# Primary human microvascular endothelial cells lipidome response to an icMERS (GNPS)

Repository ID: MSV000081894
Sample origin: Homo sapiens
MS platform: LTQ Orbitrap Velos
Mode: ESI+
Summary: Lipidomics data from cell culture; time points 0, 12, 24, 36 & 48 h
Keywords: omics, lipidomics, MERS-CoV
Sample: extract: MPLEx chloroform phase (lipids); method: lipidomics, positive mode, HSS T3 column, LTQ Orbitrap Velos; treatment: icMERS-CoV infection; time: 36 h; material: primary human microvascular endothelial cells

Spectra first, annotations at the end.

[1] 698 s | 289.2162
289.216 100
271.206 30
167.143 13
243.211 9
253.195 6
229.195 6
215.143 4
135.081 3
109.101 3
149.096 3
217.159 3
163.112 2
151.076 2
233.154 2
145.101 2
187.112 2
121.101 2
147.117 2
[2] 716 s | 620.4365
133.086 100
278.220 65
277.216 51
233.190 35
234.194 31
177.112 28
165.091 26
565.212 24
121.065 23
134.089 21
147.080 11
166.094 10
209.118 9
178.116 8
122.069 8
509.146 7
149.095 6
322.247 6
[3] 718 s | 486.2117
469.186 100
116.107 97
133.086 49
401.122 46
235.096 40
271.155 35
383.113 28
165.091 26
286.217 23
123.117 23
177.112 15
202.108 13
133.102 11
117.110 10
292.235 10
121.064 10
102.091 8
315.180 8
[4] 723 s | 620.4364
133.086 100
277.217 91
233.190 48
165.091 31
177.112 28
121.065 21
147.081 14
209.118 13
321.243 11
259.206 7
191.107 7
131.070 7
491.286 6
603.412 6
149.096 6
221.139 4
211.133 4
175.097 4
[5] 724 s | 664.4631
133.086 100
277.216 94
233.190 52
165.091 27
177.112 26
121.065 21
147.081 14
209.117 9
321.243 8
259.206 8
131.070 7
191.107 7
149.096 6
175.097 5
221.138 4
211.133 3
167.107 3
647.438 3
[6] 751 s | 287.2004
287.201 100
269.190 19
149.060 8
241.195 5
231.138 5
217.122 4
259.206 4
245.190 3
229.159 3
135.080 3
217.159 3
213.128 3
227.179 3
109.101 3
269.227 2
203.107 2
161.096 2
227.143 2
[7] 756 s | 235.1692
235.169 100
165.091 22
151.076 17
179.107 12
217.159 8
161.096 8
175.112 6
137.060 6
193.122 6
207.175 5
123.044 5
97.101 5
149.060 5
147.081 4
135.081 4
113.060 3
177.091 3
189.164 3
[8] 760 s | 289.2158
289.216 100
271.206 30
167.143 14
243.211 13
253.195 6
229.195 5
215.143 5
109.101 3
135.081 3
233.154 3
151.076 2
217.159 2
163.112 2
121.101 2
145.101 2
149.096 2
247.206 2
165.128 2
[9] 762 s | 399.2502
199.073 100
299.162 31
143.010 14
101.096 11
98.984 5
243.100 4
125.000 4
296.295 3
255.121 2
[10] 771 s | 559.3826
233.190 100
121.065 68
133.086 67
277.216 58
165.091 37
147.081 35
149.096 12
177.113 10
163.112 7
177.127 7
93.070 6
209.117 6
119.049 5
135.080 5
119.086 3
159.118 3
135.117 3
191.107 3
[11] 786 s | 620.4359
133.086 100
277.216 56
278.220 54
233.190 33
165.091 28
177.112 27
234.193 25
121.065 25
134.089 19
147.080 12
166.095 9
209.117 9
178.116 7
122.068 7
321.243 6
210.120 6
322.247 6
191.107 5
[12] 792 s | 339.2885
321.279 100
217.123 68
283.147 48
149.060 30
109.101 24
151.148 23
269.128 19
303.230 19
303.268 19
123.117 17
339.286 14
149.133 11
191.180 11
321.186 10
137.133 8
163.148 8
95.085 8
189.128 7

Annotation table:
1 (289.2162): Composition C19H29O2+; not identified further.
Fragment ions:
- 289.216 = C19H29O2+ (precursor)
- 271.206 = C19H27O+ (H2O lost)
- 253.195 = C19H25+ (2 H2O lost)
- 243.211 = C18H27+ (CH2O2 lost)
- 233.154 = C15H21O2+ (C4H8 lost)
- 229.195 = C17H25+ (C2H4O2 lost)
- 217.159 = C15H21O+ (C4H8O lost)
- 215.143 = C15H19O+ (C4H10O lost)
- 187.112 = C13H15O+
- 167.143 = C11H19O+
- 163.112 = C11H15O+
- 151.076 = C9H11O2+
- 149.096 = C10H13O+
- 147.117 = C11H15+
- 145.101 = C11H13+
- 135.081 = C9H11O+
- 121.101 = C9H13+
- 109.101 = C8H13+
2 (620.4365): C32H62NO10+; most likely C32H58O10 as [M+NH4]+. No structure assigned.
Candidates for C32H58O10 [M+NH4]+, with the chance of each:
- 44% Igepal CA, CC(C)(C)CC(C)(C)c1ccc(OCCOCCOCCOCCOCCOCCOCCOCCOCCO)cc1
- 8% CCCCCCCCc1ccc(OCCOCCOCCOCCOCCOCCOCCOCCOCCO)cc1
- 48% none of these
Fragment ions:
- 277.216 = C18H29O2+
- 233.190 = C16H25O+
- 209.118 = C12H17O3+
- 177.112 = C8H17O4+
- 165.091 = C10H13O2+
- 149.095 = C10H13O+
- 147.080 = C10H11O+
- 133.086 = C6H13O3+
- 121.065 = C8H9O+
3 (486.2117): Best ion formula, uncertain: C26H32NO8+.
Fragment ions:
- 469.186 = C26H29O8+ (NH3 lost)
- 401.122 = C21H21O8+ (C5H11N lost)
- 383.113 = C21H19O7+
- 315.180 = C16H27O6+
- 286.217 = C19H28NO+
- 271.155 = C14H23O5+
- 235.096 = C13H15O4+
- 202.108 = C9H16NO4+
- 177.112 = C8H17O4+
- 165.091 = C10H13O2+
- 133.102 = C10H13+
- 133.086 = C6H13O3+
- 123.117 = C9H15+
- 121.064 = C8H9O+
4 (620.4364): C32H62NO10+; most likely C32H58O10 as [M+NH4]+. No structure assigned.
Candidates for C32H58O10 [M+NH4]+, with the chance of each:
- 44% Igepal CA, CC(C)(C)CC(C)(C)c1ccc(OCCOCCOCCOCCOCCOCCOCCOCCOCCO)cc1
- 14% CCCCCCCCc1ccc(OCCOCCOCCOCCOCCOCCOCCOCCOCCO)cc1
- 42% none of these
Fragment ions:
- 603.412 = C32H59O10+ (NH3 lost)
- 491.286 = C24H43O10+
- 321.243 = C20H33O3+
- 277.217 = C18H29O2+
- 259.206 = C18H27O+
- 233.190 = C16H25O+
- 221.139 = C10H21O5+
- 209.118 = C12H17O3+
- 191.107 = C12H15O2+
- 177.112 = C8H17O4+
- 165.091 = C10H13O2+
- 149.096 = C10H13O+
- 147.081 = C10H11O+
- 133.086 = C6H13O3+
- 131.070 = C6H11O3+
- 121.065 = C8H9O+
5 (664.4631): C34H66NO11+; most likely C34H62O11 as [M+NH4]+. No structure assigned. Likely class: Benzene and substituted derivatives.
Candidates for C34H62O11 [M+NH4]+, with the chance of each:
- 47% Oxtoxynol-10, CC(C)(C)CC(C)(C)c1ccc(OCCOCCOCCOCCOCCOCCOCCOCCOCCOCCO)cc1
- 9% CCCCCCCCc1ccc(OCCOCCOCCOCCOCCOCCOCCOCCOCCOCCO)cc1
- 3% CCCCCC(C)(C)c1ccc(OCCOCCOCCOCCOCCOCCOCCOCCOCCOCCO)cc1
- 41% none of these
Fragment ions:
- 321.243 = C20H33O3+
- 277.216 = C18H29O2+
- 259.206 = C18H27O+
- 233.190 = C16H25O+
- 221.138 = C10H21O5+
- 209.117 = C12H17O3+
- 191.107 = C12H15O2+
- 177.112 = C8H17O4+
- 175.097 = C8H15O4+
- 165.091 = C10H13O2+
- 149.096 = C10H13O+
- 147.081 = C10H11O+
- 133.086 = C6H13O3+
- 131.070 = C6H11O3+
- 121.065 = C8H9O+
6 (287.2004): Composition C19H27O2+; not identified further.
Fragment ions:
- 287.201 = C19H27O2+ (precursor)
- 269.190 = C19H25O+ (H2O lost)
- 259.206 = C18H27O+ (CO lost)
- 245.190 = C17H25O+ (C2H2O lost)
- 241.195 = C18H25+ (CH2O2 lost)
- 231.138 = C15H19O2+ (C4H8 lost)
- 229.159 = C16H21O+ (C3H6O lost)
- 227.179 = C17H23+ (C2H4O2 lost)
- 227.143 = C16H19O+ (C3H8O lost)
- 217.159 = C15H21O+ (C4H6O lost)
- 217.122 = C14H17O2+ (C5H10 lost)
- 213.128 = C15H17O+ (C4H10O lost)
- 203.107 = C13H15O2+ (C6H12 lost)
- 161.096 = C11H13O+
- 149.060 = C9H9O2+
- 135.080 = C9H11O+
- 109.101 = C8H13+
7 (235.1692): C15H23O2+; most likely C15H22O2 as [M+H]+. No structure assigned.
Fragment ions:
- 235.169 = C15H23O2+ (precursor)
- 217.159 = C15H21O+ (H2O lost)
- 207.175 = C14H23O+ (CO lost)
- 193.122 = C12H17O2+ (C3H6 lost)
- 189.164 = C14H21+ (CH2O2 lost)
- 179.107 = C11H15O2+ (C4H8 lost)
- 177.091 = C11H13O2+ (C4H10 lost)
- 175.112 = C12H15O+ (C3H8O lost)
- 165.091 = C10H13O2+ (C5H10 lost)
- 161.096 = C11H13O+ (C4H10O lost)
- 151.076 = C9H11O2+ (C6H12 lost)
- 149.060 = C9H9O2+ (C6H14 lost)
- 147.081 = C10H11O+ (C5H12O lost)
- 137.060 = C8H9O2+ (C7H14 lost)
- 135.081 = C9H11O+
- 123.044 = C7H7O2+
- 113.060 = C6H9O2+
- 97.101 = C7H13+
8 (289.2158): Composition C19H29O2+; not identified further.
Fragment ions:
- 289.216 = C19H29O2+ (precursor)
- 271.206 = C19H27O+ (H2O lost)
- 253.195 = C19H25+ (2 H2O lost)
- 247.206 = C17H27O+ (C2H2O lost)
- 243.211 = C18H27+ (CH2O2 lost)
- 233.154 = C15H21O2+ (C4H8 lost)
- 229.195 = C17H25+ (C2H4O2 lost)
- 217.159 = C15H21O+ (C4H8O lost)
- 215.143 = C15H19O+ (C4H10O lost)
- 167.143 = C11H19O+
- 165.128 = C11H17O+
- 163.112 = C11H15O+
- 151.076 = C9H11O2+
- 149.096 = C10H13O+
- 145.101 = C11H13+
- 135.081 = C9H11O+
- 121.101 = C9H13+
- 109.101 = C8H13+
9 (399.2502): Level 2: Tri(butoxyethyl)phosphate | C18H39O7P | [M+H]+ | CCCCOCCOP(=O)(OCCOCCCC)OCCOCCCC.
Fragment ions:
- 299.162 = C12H28O6P+ (piece *OP(=O)(OCCOCCCC)OCCOCCCC)
- 243.100 = C8H20O6P+
- 199.073 = C6H16O5P+
- 143.010 = C2H8O5P+
- 125.000 = C2H6O4P+
- 101.096 = C6H13O+ (piece *CCOCCCC)
- 98.984 = H4O4P+
10 (559.3826): Composition C30H55O9+; not identified further.
Fragment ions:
- 277.216 = C18H29O2+
- 233.190 = C16H25O+
- 209.117 = C12H17O3+
- 177.127 = C12H17O+
- 177.113 = C8H17O4+
- 165.091 = C10H13O2+
- 163.112 = C11H15O+
- 149.096 = C10H13O+
- 147.081 = C10H11O+
- 135.080 = C9H11O+
- 133.086 = C6H13O3+
- 121.065 = C8H9O+
- 119.049 = C8H7O+
- 93.070 = C7H9+
11 (620.4359): C32H62NO10+; most likely C32H58O10 as [M+NH4]+. No structure assigned.
Candidates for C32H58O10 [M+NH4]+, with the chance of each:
- 44% Igepal CA, CC(C)(C)CC(C)(C)c1ccc(OCCOCCOCCOCCOCCOCCOCCOCCOCCO)cc1
- 8% CCCCCCCCc1ccc(OCCOCCOCCOCCOCCOCCOCCOCCOCCO)cc1
- 48% none of these
Fragment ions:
- 321.243 = C20H33O3+
- 277.216 = C18H29O2+
- 233.190 = C16H25O+
- 209.117 = C12H17O3+
- 191.107 = C12H15O2+
- 177.112 = C8H17O4+
- 165.091 = C10H13O2+
- 147.080 = C10H11O+
- 133.086 = C6H13O3+
- 121.065 = C8H9O+
12 (339.2885): Composition C21H39O3+; not identified further.
Fragment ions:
- 339.286 = C21H39O3+ (precursor)
- 321.279 = C21H37O2+ (H2O lost)
- 303.268 = C21H35O+ (2 H2O lost)
- 191.180 = C14H23+
- 163.148 = C12H19+
- 151.148 = C11H19+
- 149.133 = C11H17+
- 137.133 = C10H17+
- 123.117 = C9H15+
- 109.101 = C8H13+
- 95.085 = C7H11+
